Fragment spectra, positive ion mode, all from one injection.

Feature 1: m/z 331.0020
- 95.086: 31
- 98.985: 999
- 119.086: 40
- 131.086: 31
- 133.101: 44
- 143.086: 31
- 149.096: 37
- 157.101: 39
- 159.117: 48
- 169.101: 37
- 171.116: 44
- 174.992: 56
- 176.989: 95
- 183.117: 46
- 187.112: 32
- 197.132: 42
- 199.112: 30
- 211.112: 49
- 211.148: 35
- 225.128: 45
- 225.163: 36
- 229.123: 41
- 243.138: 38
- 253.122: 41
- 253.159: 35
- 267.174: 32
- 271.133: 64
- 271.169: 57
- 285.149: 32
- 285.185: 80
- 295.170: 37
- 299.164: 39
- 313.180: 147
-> No confident match or formula. RT 9.3 min.

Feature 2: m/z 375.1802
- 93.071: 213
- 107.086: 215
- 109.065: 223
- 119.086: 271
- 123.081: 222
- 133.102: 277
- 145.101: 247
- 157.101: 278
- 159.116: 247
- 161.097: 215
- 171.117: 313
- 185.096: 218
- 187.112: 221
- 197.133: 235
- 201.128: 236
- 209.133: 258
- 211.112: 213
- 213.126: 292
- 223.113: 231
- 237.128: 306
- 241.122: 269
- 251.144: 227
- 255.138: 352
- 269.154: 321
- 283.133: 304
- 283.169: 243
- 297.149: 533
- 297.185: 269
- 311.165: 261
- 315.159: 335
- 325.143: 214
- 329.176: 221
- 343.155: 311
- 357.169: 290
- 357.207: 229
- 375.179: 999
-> No confident match or formula. RT 9.3 min.

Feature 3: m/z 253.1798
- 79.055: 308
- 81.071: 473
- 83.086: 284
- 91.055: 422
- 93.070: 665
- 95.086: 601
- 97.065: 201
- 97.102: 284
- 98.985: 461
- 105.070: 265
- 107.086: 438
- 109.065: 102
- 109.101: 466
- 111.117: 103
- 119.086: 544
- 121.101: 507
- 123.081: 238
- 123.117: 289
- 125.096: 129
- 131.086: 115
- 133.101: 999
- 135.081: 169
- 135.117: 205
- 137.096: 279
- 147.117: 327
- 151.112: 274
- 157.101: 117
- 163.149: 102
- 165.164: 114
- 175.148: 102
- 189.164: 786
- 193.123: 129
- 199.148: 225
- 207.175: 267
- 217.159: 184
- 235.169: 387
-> Composition C15H25O3+; not identified further. RT 9.3 min.
Peak assignments: 79.055 = C6H7+ (loss of C9H18O3) | 81.071 = C6H9+ (loss of C9H16O3) | 83.086 = C6H11+ (loss of C9H14O3) | 91.055 = C7H7+ (loss of C8H18O3) | 93.070 = C7H9+ (loss of C8H16O3) | 95.086 = C7H11+ (loss of C8H14O3) | 97.065 = C6H9O+ (loss of C9H16O2) | 97.102 = C7H13+ (loss of C8H12O3) | 105.070 = C8H9+ (loss of C7H16O3) | 107.086 = C8H11+ (loss of C7H14O3) | 109.065 = C7H9O+ (loss of C8H16O2) | 109.101 = C8H13+ (loss of C7H12O3) | 111.117 = C8H15+ (loss of C7H10O3) | 119.086 = C9H11+ (loss of C6H14O3) | 121.101 = C9H13+ (loss of C6H12O3) | 123.081 = C8H11O+ (loss of C7H14O2) | 123.117 = C9H15+ (loss of C6H10O3) | 125.096 = C8H13O+ (loss of C7H12O2) | 131.086 = C10H11+ (loss of C5H14O3) | 133.101 = C10H13+ (loss of C5H12O3) | 135.081 = C9H11O+ (loss of C6H14O2) | 135.117 = C10H15+ (loss of C5H10O3) | 137.096 = C9H13O+ (loss of C6H12O2) | 147.117 = C11H15+ (loss of C4H10O3) | 151.112 = C10H15O+ (loss of C5H10O2) | 157.101 = C12H13+ (loss of C3H12O3) | 163.149 = C12H19+ (loss of C3H6O3) | 165.164 = C12H21+ (loss of C3H4O3) | 175.148 = C13H19+ (loss of C2H6O3) | 189.164 = C14H21+ (loss of CH2O2 + H2O) | 193.123 = C12H17O2+ (loss of C3H8O) | 199.148 = C15H19+ (loss of 3 H2O) | 207.175 = C14H23O+ (loss of CH2O2) | 217.159 = C15H21O+ (loss of 2 H2O) | 235.169 = C15H23O2+ (loss of H2O)

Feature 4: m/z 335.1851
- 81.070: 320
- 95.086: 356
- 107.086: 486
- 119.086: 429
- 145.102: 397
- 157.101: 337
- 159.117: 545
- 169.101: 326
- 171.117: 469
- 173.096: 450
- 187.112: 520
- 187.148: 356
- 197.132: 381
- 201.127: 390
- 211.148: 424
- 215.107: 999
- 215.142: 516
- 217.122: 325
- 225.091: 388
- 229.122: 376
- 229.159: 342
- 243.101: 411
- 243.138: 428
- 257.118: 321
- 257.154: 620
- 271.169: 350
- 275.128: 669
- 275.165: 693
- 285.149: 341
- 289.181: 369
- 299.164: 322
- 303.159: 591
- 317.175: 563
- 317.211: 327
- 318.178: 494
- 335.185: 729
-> Composition C19H27O5+; not identified further. RT 9.4 min.
Peak assignments: 81.070 = C6H9+ | 95.086 = C7H11+ | 107.086 = C8H11+ | 119.086 = C9H11+ | 145.102 = C11H13+ (loss of C8H14O5) | 157.101 = C12H13+ (loss of C7H14O5) | 159.117 = C12H15+ (loss of C7H12O5) | 171.117 = C13H15+ (loss of C6H12O5) | 173.096 = C12H13O+ (loss of C7H14O4) | 187.112 = C13H15O+ (loss of C6H12O4) | 187.148 = C14H19+ (loss of C5H8O5) | 197.132 = C15H17+ (loss of C4H10O5) | 201.127 = C14H17O+ (loss of C5H10O4) | 215.107 = C14H15O2+ (loss of C5H12O3) | 229.159 = C16H21O+ (loss of C3H6O4) | 243.138 = C16H19O2+ (loss of C3H8O3) | 257.118 = C16H17O3+ (loss of C3H10O2) | 257.154 = C17H21O2+ (loss of C2H6O3) | 271.169 = C18H23O2+ (loss of CH2O2 + H2O) | 275.128 = C16H19O4+ (loss of C3H8O) | 275.165 = C17H23O3+ (loss of C2H4O2) | 285.149 = C18H21O3+ (loss of CH6O2) | 289.181 = C18H25O3+ (loss of CH2O2) | 299.164 = C19H23O3+ (loss of 2 H2O) | 303.159 = C18H23O4+ (loss of CH4O) | 317.175 = C19H25O4+ (loss of H2O) | 335.185 = precursor

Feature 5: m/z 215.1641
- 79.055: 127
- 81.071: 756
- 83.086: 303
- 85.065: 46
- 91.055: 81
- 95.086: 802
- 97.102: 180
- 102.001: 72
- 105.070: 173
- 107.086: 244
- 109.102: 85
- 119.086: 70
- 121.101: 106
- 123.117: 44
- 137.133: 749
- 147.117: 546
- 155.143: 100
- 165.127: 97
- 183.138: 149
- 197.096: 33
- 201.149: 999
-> Likely formula C12H22O3 ([M+H]+, ion C12H23O3+). RT 9.4 min.
Peak assignments: 79.055 = C6H7+ (loss of C6H16O3) | 81.071 = C6H9+ (loss of C6H14O3) | 83.086 = C6H11+ (loss of C6H12O3) | 85.065 = C5H9O+ (loss of C7H14O2) | 91.055 = C7H7+ (loss of C5H16O3) | 95.086 = C7H11+ (loss of C5H12O3) | 97.102 = C7H13+ (loss of C5H10O3) | 105.070 = C8H9+ (loss of C4H14O3) | 107.086 = C8H11+ (loss of C4H12O3) | 109.102 = C8H13+ (loss of C4H10O3) | 119.086 = C9H11+ (loss of C3H12O3) | 121.101 = C9H13+ (loss of C3H10O3) | 123.117 = C9H15+ (loss of C3H8O3) | 137.133 = C10H17+ (loss of C2H6O3) | 147.117 = C11H15+ (loss of CH8O3) | 155.143 = C10H19O+ (loss of C2H4O2) | 165.127 = C11H17O+ (loss of CH6O2) | 183.138 = C11H19O2+ (loss of CH4O) | 201.149 = C11H21O3+ (loss of CH2)

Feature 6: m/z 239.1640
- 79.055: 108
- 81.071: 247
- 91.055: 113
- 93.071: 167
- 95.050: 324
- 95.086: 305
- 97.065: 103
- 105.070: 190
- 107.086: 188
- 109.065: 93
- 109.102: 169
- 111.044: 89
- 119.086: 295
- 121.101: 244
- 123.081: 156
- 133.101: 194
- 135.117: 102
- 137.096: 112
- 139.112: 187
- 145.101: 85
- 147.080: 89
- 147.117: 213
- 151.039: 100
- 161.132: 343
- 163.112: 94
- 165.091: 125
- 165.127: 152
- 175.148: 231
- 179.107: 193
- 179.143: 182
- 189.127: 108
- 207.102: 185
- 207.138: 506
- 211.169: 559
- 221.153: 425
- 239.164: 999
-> Composition C14H23O3+; not identified further. RT 9.4 min.
Peak assignments: 79.055 = C6H7+ (loss of C8H16O3) | 81.071 = C6H9+ (loss of C8H14O3) | 91.055 = C7H7+ (loss of C7H16O3) | 93.071 = C7H9+ (loss of C7H14O3) | 95.050 = C6H7O+ (loss of C8H16O2) | 95.086 = C7H11+ (loss of C7H12O3) | 97.065 = C6H9O+ (loss of C8H14O2) | 105.070 = C8H9+ (loss of C6H14O3) | 107.086 = C8H11+ (loss of C6H12O3) | 109.065 = C7H9O+ (loss of C7H14O2) | 109.102 = C8H13+ (loss of C6H10O3) | 111.044 = C6H7O2+ (loss of C8H16O) | 119.086 = C9H11+ (loss of C5H12O3) | 121.101 = C9H13+ (loss of C5H10O3) | 123.081 = C8H11O+ (loss of C6H12O2) | 133.101 = C10H13+ (loss of C4H10O3) | 135.117 = C10H15+ (loss of C4H8O3) | 137.096 = C9H13O+ (loss of C5H10O2) | 139.112 = C9H15O+ (loss of C5H8O2) | 145.101 = C11H13+ (loss of C3H10O3) | 147.117 = C11H15+ (loss of C3H8O3) | 161.132 = C12H17+ (loss of C2H6O3) | 163.112 = C11H15O+ (loss of C3H8O2) | 165.091 = C10H13O2+ (loss of C4H10O) | 165.127 = C11H17O+ (loss of C3H6O2) | 175.148 = C13H19+ (loss of CH2O2 + H2O) | 179.107 = C11H15O2+ (loss of C3H8O) | 179.143 = C12H19O+ (loss of C2H4O2) | 207.138 = C13H19O2+ (loss of CH4O) | 211.169 = C13H23O2+ (loss of CO) | 221.153 = C14H21O2+ (loss of H2O) | 239.164 = precursor

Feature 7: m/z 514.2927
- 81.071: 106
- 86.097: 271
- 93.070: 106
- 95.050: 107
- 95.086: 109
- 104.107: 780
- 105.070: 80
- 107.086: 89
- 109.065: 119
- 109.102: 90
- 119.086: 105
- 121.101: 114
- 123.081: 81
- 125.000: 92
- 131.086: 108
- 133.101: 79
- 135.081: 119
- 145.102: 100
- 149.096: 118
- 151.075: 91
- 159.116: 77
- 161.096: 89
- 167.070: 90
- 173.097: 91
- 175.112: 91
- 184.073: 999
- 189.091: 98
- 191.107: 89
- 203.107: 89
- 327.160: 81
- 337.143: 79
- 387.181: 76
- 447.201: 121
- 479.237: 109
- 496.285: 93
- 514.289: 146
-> lysophosphatidylcholine; LPC 18:5; C26H44NO7P; [M+H]+. RT 9.4 min.
Peak assignments: 81.071 = C6H9+ | 86.097 = C5H12N+ | 93.070 = C7H9+ | 95.050 = C6H7O+ | 95.086 = C7H11+ | 104.107 = C5H14NO+ | 105.070 = C8H9+ | 107.086 = C8H11+ | 109.065 = C7H9O+ | 109.102 = C8H13+ | 119.086 = C9H11+ | 121.101 = C9H13+ | 123.081 = C8H11O+ | 125.000 = C2H6O4P+ | 131.086 = C10H11+ | 133.101 = C10H13+ | 135.081 = C9H11O+ | 145.102 = C11H13+ | 149.096 = C10H13O+ | 151.075 = C9H11O2+ | 161.096 = C11H13O+ | 167.070 = C9H11O3+ | 173.097 = C12H13O+ | 175.112 = C12H15O+ | 184.073 = C5H15NO4P+ | 189.091 = C12H13O2+ | 191.107 = C12H15O2+ | 203.107 = C13H15O2+ | 337.143 = C14H26O7P+ (loss of C12H19N) | 496.285 = C26H43NO6P+ (loss of H2O) | 514.289 = precursor

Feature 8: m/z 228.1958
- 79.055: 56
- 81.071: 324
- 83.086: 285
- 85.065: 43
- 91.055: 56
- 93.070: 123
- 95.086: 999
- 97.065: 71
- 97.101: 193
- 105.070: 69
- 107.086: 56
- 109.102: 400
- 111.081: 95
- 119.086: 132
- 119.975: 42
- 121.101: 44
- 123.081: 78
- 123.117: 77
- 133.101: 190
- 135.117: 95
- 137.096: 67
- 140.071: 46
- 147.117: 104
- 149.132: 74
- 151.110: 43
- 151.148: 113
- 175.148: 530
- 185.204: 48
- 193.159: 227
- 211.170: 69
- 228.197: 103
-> Composition C13H26NO2+; not identified further. Class: Fatty Acyls. RT 9.4 min.
Peak assignments: 79.055 = C6H7+ (loss of C7H19NO2) | 81.071 = C6H9+ (loss of C7H17NO2) | 83.086 = C6H11+ (loss of C7H15NO2) | 85.065 = C5H9O+ (loss of C8H17NO) | 91.055 = C7H7+ (loss of C6H19NO2) | 93.070 = C7H9+ (loss of C6H17NO2) | 95.086 = C7H11+ (loss of C6H15NO2) | 97.065 = C6H9O+ (loss of C7H17NO) | 97.101 = C7H13+ (loss of C6H13NO2) | 105.070 = C8H9+ (loss of C5H17NO2) | 107.086 = C8H11+ (loss of C5H15NO2) | 109.102 = C8H13+ (loss of C5H13NO2) | 111.081 = C7H11O+ (loss of C6H15NO) | 119.086 = C9H11+ (loss of C4H15NO2) | 121.101 = C9H13+ (loss of C4H13NO2) | 123.081 = C8H11O+ (loss of C5H15NO) | 123.117 = C9H15+ (loss of C4H11NO2) | 133.101 = C10H13+ (loss of C3H13NO2) | 135.117 = C10H15+ (loss of C3H11NO2) | 147.117 = C11H15+ (loss of C2H11NO2) | 149.132 = C11H17+ (loss of C2H9NO2) | 151.148 = C11H19+ (loss of C2H7NO2) | 175.148 = C13H19+ (loss of 2 H2O + NH3) | 193.159 = C13H21O+ (loss of H2O + NH3) | 211.170 = C13H23O2+ (loss of NH3) | 228.197 = precursor

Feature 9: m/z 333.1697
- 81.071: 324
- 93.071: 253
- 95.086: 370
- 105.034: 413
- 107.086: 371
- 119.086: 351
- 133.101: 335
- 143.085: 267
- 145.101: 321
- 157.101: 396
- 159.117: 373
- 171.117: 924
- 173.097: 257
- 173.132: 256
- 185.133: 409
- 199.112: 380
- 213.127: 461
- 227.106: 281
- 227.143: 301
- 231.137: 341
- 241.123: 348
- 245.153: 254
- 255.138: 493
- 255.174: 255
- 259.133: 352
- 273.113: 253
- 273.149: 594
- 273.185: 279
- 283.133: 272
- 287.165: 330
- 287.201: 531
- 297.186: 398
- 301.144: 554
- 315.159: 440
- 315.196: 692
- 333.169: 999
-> Composition C19H25O5+; not identified further. RT 9.4 min.
Peak assignments: 81.071 = C6H9+ | 93.071 = C7H9+ | 95.086 = C7H11+ | 105.034 = C7H5O+ | 107.086 = C8H11+ | 119.086 = C9H11+ | 133.101 = C10H13+ | 143.085 = C11H11+ (loss of C8H14O5) | 145.101 = C11H13+ (loss of C8H12O5) | 157.101 = C12H13+ (loss of C7H12O5) | 159.117 = C12H15+ (loss of C7H10O5) | 171.117 = C13H15+ (loss of C6H10O5) | 173.097 = C12H13O+ (loss of C7H12O4) | 173.132 = C13H17+ (loss of C6H8O5) | 185.133 = C14H17+ (loss of C5H8O5) | 199.112 = C14H15O+ (loss of C5H10O4) | 213.127 = C15H17O+ (loss of C4H8O4) | 227.106 = C15H15O2+ (loss of C4H10O3) | 227.143 = C16H19O+ (loss of C3H6O4) | 241.123 = C16H17O2+ (loss of C3H8O3) | 255.138 = C17H19O2+ (loss of C2H6O3) | 273.113 = C16H17O4+ (loss of C3H8O) | 273.149 = C17H21O3+ (loss of C2H4O2) | 283.133 = C18H19O3+ (loss of CH6O2) | 287.165 = C18H23O3+ (loss of CH2O2) | 301.144 = C18H21O4+ (loss of CH4O) | 315.159 = C19H23O4+ (loss of H2O) | 333.169 = precursor

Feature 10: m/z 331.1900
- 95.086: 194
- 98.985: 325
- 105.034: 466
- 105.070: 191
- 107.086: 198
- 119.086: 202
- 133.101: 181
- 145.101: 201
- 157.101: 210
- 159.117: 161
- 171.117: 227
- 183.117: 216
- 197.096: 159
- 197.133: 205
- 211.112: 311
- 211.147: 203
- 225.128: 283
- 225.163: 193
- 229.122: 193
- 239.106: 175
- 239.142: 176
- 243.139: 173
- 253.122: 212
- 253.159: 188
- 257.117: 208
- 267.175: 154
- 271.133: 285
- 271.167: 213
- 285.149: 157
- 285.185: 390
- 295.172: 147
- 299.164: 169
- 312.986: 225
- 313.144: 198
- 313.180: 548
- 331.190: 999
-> Composition C20H27O4+; not identified further. RT 9.4 min.
Peak assignments: 95.086 = C7H11+ | 105.034 = C7H5O+ | 105.070 = C8H9+ | 107.086 = C8H11+ | 119.086 = C9H11+ | 133.101 = C10H13+ (loss of C10H14O4) | 145.101 = C11H13+ (loss of C9H14O4) | 157.101 = C12H13+ (loss of C8H14O4) | 159.117 = C12H15+ (loss of C8H12O4) | 171.117 = C13H15+ (loss of C7H12O4) | 183.117 = C14H15+ (loss of C6H12O4) | 197.096 = C14H13O+ (loss of C6H14O3) | 197.133 = C15H17+ (loss of C5H10O4) | 211.112 = C15H15O+ (loss of C5H12O3) | 225.128 = C16H17O+ (loss of C4H10O3) | 243.139 = C16H19O2+ (loss of C4H8O2) | 253.159 = C18H21O+ (loss of C2H6O3) | 267.175 = C19H23O+ (loss of CH2O2 + H2O) | 271.133 = C17H19O3+ (loss of C3H8O) | 285.149 = C18H21O3+ (loss of C2H6O) | 285.185 = C19H25O2+ (loss of CH2O2) | 299.164 = C19H23O3+ (loss of CH4O) | 313.180 = C20H25O3+ (loss of H2O) | 331.190 = precursor

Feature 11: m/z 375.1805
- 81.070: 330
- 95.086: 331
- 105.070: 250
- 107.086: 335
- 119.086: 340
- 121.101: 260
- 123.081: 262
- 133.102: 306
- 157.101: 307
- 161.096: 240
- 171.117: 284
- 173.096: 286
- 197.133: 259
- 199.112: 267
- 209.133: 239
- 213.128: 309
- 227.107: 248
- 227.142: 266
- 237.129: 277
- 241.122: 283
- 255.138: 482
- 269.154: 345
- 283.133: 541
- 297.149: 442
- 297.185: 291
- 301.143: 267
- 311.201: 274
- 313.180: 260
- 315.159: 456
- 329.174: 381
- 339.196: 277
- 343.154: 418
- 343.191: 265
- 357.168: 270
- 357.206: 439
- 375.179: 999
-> Unassigned. RT 9.5 min.

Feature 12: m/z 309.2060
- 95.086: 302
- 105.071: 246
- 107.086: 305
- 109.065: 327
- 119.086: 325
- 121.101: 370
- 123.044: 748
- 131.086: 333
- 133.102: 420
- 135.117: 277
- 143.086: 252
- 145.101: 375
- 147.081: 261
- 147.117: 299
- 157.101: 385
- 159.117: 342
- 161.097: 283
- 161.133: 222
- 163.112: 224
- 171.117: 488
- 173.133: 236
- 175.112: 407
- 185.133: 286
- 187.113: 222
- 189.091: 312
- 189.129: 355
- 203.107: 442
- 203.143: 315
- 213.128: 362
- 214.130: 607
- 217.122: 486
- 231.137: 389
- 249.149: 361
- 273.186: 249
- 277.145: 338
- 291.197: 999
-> Composition C18H29O4+; not identified further. RT 9.5 min.
Peak assignments: 95.086 = C7H11+ | 105.071 = C8H9+ | 107.086 = C8H11+ | 109.065 = C7H9O+ | 119.086 = C9H11+ (loss of C9H18O4) | 121.101 = C9H13+ (loss of C9H16O4) | 123.044 = C7H7O2+ (loss of C11H22O2) | 131.086 = C10H11+ (loss of C8H18O4) | 133.102 = C10H13+ (loss of C8H16O4) | 135.117 = C10H15+ (loss of C8H14O4) | 143.086 = C11H11+ (loss of C7H18O4) | 145.101 = C11H13+ (loss of C7H16O4) | 147.081 = C10H11O+ (loss of C8H18O3) | 147.117 = C11H15+ (loss of C7H14O4) | 157.101 = C12H13+ (loss of C6H16O4) | 159.117 = C12H15+ (loss of C6H14O4) | 161.097 = C11H13O+ (loss of C7H16O3) | 161.133 = C12H17+ (loss of C6H12O4) | 163.112 = C11H15O+ (loss of C7H14O3) | 173.133 = C13H17+ (loss of C5H12O4) | 175.112 = C12H15O+ (loss of C6H14O3) | 189.129 = C13H17O+ (loss of C5H12O3) | 203.143 = C14H19O+ (loss of C4H10O3) | 213.128 = C15H17O+ (loss of C3H12O3) | 249.149 = C15H21O3+ (loss of C3H8O) | 273.186 = C18H25O2+ (loss of 2 H2O) | 291.197 = C18H27O3+ (loss of H2O)

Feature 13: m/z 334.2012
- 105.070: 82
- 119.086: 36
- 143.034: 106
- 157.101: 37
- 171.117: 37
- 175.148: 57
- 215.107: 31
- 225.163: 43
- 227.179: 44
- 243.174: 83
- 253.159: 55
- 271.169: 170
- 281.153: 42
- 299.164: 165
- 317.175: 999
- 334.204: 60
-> Likely formula C19H24O4 ([M+NH4]+, ion C19H28NO4+). RT 9.5 min.
Peak assignments: 105.070 = C8H9+ | 143.034 = C6H7O4+ (loss of C13H21N) | 175.148 = C13H19+ (loss of C6H9NO4) | 227.179 = C17H23+ (loss of C2H5NO4) | 243.174 = C17H23O+ (loss of C2H5NO3) | 253.159 = C18H21O+ (loss of CH7NO3) | 271.169 = C18H23O2+ (loss of CH5NO2) | 299.164 = C19H23O3+ (loss of H2O + NH3) | 317.175 = C19H25O4+ (loss of NH3) | 334.204 = precursor

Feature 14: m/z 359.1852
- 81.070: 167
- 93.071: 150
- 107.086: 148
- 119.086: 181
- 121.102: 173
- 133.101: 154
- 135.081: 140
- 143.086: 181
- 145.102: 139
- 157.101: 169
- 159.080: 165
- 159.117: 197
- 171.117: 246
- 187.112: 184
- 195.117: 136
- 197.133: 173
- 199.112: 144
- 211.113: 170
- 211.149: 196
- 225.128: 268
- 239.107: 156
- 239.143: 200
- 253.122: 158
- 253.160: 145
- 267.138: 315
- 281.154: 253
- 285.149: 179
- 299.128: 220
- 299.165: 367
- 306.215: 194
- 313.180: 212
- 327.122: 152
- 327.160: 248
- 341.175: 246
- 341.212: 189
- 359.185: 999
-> Composition C21H27O5+; not identified further. RT 9.5 min.
Peak assignments: 81.070 = C6H9+ | 93.071 = C7H9+ | 107.086 = C8H11+ | 119.086 = C9H11+ | 121.102 = C9H13+ | 133.101 = C10H13+ | 135.081 = C9H11O+ | 143.086 = C11H11+ | 145.102 = C11H13+ | 157.101 = C12H13+ | 159.117 = C12H15+ | 171.117 = C13H15+ (loss of C8H12O5) | 187.112 = C13H15O+ (loss of C8H12O4) | 195.117 = C15H15+ (loss of C6H12O5) | 197.133 = C15H17+ (loss of C6H10O5) | 199.112 = C14H15O+ (loss of C7H12O4) | 211.113 = C15H15O+ (loss of C6H12O4) | 211.149 = C16H19+ (loss of C5H8O5) | 225.128 = C16H17O+ (loss of C5H10O4) | 239.107 = C16H15O2+ (loss of C5H12O3) | 239.143 = C17H19O+ (loss of C4H8O4) | 253.160 = C18H21O+ (loss of C3H6O4) | 267.138 = C18H19O2+ (loss of C3H8O3) | 281.154 = C19H21O2+ (loss of C2H6O3) | 285.149 = C18H21O3+ (loss of C3H6O2) | 299.128 = C18H19O4+ (loss of C3H8O) | 299.165 = C19H23O3+ (loss of C2H4O2) | 313.180 = C20H25O3+ (loss of CH2O2) | 327.160 = C20H23O4+ (loss of CH4O) | 359.185 = precursor

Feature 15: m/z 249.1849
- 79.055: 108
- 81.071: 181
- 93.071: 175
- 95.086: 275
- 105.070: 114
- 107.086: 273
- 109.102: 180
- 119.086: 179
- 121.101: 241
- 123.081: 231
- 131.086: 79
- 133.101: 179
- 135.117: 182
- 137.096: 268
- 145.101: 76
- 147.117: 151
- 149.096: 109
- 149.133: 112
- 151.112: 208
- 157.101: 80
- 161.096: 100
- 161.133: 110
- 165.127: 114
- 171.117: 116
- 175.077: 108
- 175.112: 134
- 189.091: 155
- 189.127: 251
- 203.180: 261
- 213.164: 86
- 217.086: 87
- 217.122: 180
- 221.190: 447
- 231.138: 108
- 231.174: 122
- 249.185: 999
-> Composition C16H25O2+; not identified further. RT 9.5 min.
Peak assignments: 79.055 = C6H7+ (loss of C10H18O2) | 81.071 = C6H9+ (loss of C10H16O2) | 93.071 = C7H9+ (loss of C9H16O2) | 95.086 = C7H11+ (loss of C9H14O2) | 105.070 = C8H9+ (loss of C8H16O2) | 107.086 = C8H11+ (loss of C8H14O2) | 109.102 = C8H13+ (loss of C8H12O2) | 119.086 = C9H11+ (loss of C7H14O2) | 121.101 = C9H13+ (loss of C7H12O2) | 123.081 = C8H11O+ (loss of C8H14O) | 131.086 = C10H11+ (loss of C6H14O2) | 133.101 = C10H13+ (loss of C6H12O2) | 135.117 = C10H15+ (loss of C6H10O2) | 137.096 = C9H13O+ (loss of C7H12O) | 145.101 = C11H13+ (loss of C5H12O2) | 147.117 = C11H15+ (loss of C5H10O2) | 149.096 = C10H13O+ (loss of C6H12O) | 149.133 = C11H17+ (loss of C5H8O2) | 151.112 = C10H15O+ (loss of C6H10O) | 161.096 = C11H13O+ (loss of C5H12O) | 161.133 = C12H17+ (loss of C4H8O2) | 165.127 = C11H17O+ (loss of C5H8O) | 171.117 = C13H15+ (loss of C3H10O2) | 175.112 = C12H15O+ (loss of C4H10O) | 189.127 = C13H17O+ (loss of C3H8O) | 203.180 = C15H23+ (loss of CH2O2) | 213.164 = C16H21+ (loss of 2 H2O) | 221.190 = C15H25O+ (loss of CO) | 231.174 = C16H23O+ (loss of H2O) | 249.185 = precursor

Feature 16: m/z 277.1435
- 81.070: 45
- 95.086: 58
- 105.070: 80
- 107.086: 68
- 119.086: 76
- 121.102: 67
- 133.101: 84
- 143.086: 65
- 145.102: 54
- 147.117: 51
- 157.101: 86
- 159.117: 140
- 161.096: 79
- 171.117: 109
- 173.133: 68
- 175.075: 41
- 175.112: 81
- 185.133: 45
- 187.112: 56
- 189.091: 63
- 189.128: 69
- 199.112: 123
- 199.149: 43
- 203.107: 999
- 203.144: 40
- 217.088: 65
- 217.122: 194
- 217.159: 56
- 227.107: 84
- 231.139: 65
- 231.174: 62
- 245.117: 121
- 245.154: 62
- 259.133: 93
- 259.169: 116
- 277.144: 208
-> Composition C16H21O4+; not identified further. RT 9.6 min.
Peak assignments: 81.070 = C6H9+ (loss of C10H12O4) | 95.086 = C7H11+ (loss of C9H10O4) | 105.070 = C8H9+ (loss of C8H12O4) | 107.086 = C8H11+ (loss of C8H10O4) | 119.086 = C9H11+ (loss of C7H10O4) | 121.102 = C9H13+ (loss of C7H8O4) | 133.101 = C10H13+ (loss of C6H8O4) | 143.086 = C11H11+ (loss of C5H10O4) | 145.102 = C11H13+ (loss of C5H8O4) | 147.117 = C11H15+ (loss of C5H6O4) | 157.101 = C12H13+ (loss of C4H8O4) | 159.117 = C12H15+ (loss of C4H6O4) | 161.096 = C11H13O+ (loss of C5H8O3) | 171.117 = C13H15+ (loss of C3H6O4) | 173.133 = C13H17+ (loss of C3H4O4) | 175.075 = C11H11O2+ (loss of C5H10O2) | 175.112 = C12H15O+ (loss of C4H6O3) | 185.133 = C14H17+ (loss of C2H4O4) | 187.112 = C13H15O+ (loss of C3H6O3) | 189.091 = C12H13O2+ (loss of C4H8O2) | 189.128 = C13H17O+ (loss of C3H4O3) | 199.112 = C14H15O+ (loss of C2H6O3) | 199.149 = C15H19+ (loss of CH2O4) | 203.107 = C13H15O2+ (loss of C3H6O2) | 203.144 = C14H19O+ (loss of C2H2O3) | 217.122 = C14H17O2+ (loss of C2H4O2) | 227.107 = C15H15O2+ (loss of CH6O2) | 231.139 = C15H19O2+ (loss of CH2O2) | 259.133 = C16H19O3+ (loss of H2O) | 277.144 = precursor

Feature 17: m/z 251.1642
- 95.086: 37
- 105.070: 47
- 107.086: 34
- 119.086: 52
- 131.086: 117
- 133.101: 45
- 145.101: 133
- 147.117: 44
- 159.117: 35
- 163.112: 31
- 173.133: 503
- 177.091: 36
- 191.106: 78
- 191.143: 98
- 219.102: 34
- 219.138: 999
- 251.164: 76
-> Likely formula C15H22O3 ([M+H]+, ion C15H23O3+). RT 9.6 min.
Peak assignments: 105.070 = C8H9+ (loss of C7H14O3) | 119.086 = C9H11+ (loss of C6H12O3) | 131.086 = C10H11+ (loss of C5H12O3) | 133.101 = C10H13+ (loss of C5H10O3) | 145.101 = C11H13+ (loss of C4H10O3) | 147.117 = C11H15+ (loss of C4H8O3) | 173.133 = C13H17+ (loss of C2H6O3) | 191.143 = C13H19O+ (loss of C2H4O2) | 219.138 = C14H19O2+ (loss of CH4O) | 251.164 = precursor
Possible structures for C15H22O3 [M+H]+ (probability): C=C1C2CCC(C)(C)C1CCC(=O)C2C(=O)OC 6% | 3-(2-adamantyl)-2-(methoxymethyl)prop-2-enoic acid, COCC(=CC1C2CC3CC(C2)CC1C3)C(=O)O 4% | something else 90%

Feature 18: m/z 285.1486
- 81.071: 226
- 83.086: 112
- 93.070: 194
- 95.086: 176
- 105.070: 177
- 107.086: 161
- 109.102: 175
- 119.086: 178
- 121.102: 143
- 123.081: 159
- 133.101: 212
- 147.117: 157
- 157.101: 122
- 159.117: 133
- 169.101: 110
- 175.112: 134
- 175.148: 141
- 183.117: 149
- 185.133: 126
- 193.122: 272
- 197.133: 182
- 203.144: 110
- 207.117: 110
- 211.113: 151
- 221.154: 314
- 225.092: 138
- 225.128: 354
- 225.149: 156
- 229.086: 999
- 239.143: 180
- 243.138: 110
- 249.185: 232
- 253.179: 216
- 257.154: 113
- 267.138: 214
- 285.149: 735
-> Composition C18H21O3+; not identified further. RT 9.6 min.
Peak assignments: 81.071 = C6H9+ | 83.086 = C6H11+ | 93.070 = C7H9+ (loss of C11H12O3) | 95.086 = C7H11+ (loss of C11H10O3) | 105.070 = C8H9+ (loss of C10H12O3) | 107.086 = C8H11+ (loss of C10H10O3) | 109.102 = C8H13+ (loss of C10H8O3) | 119.086 = C9H11+ (loss of C9H10O3) | 121.102 = C9H13+ (loss of C9H8O3) | 123.081 = C8H11O+ (loss of C10H10O2) | 133.101 = C10H13+ (loss of C8H8O3) | 147.117 = C11H15+ (loss of C7H6O3) | 157.101 = C12H13+ (loss of C6H8O3) | 159.117 = C12H15+ (loss of C6H6O3) | 169.101 = C13H13+ (loss of C5H8O3) | 175.112 = C12H15O+ (loss of C6H6O2) | 183.117 = C14H15+ (loss of C4H6O3) | 185.133 = C14H17+ (loss of C4H4O3) | 193.122 = C12H17O2+ (loss of C6H4O) | 197.133 = C15H17+ (loss of C3H4O3) | 203.144 = C14H19O+ (loss of C4H2O2) | 207.117 = C16H15+ (loss of C2H6O3) | 211.113 = C15H15O+ (loss of C3H6O2) | 225.092 = C15H13O2+ (loss of C3H8O) | 225.128 = C16H17O+ (loss of C2H4O2) | 229.086 = C14H13O3+ (loss of C4H8) | 239.143 = C17H19O+ (loss of CH2O2) | 257.154 = C17H21O2+ (loss of CO) | 267.138 = C18H19O2+ (loss of H2O) | 285.149 = precursor

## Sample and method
Source given for the study: environmental samples
MS platform: Q Exactive
Study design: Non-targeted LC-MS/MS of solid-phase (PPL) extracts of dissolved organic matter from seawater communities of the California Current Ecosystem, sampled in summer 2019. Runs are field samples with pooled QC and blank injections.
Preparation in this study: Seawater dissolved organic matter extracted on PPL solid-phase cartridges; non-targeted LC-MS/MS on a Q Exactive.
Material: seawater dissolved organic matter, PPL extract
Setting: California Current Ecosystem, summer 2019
Extract: PPL solid-phase extraction
Dataset: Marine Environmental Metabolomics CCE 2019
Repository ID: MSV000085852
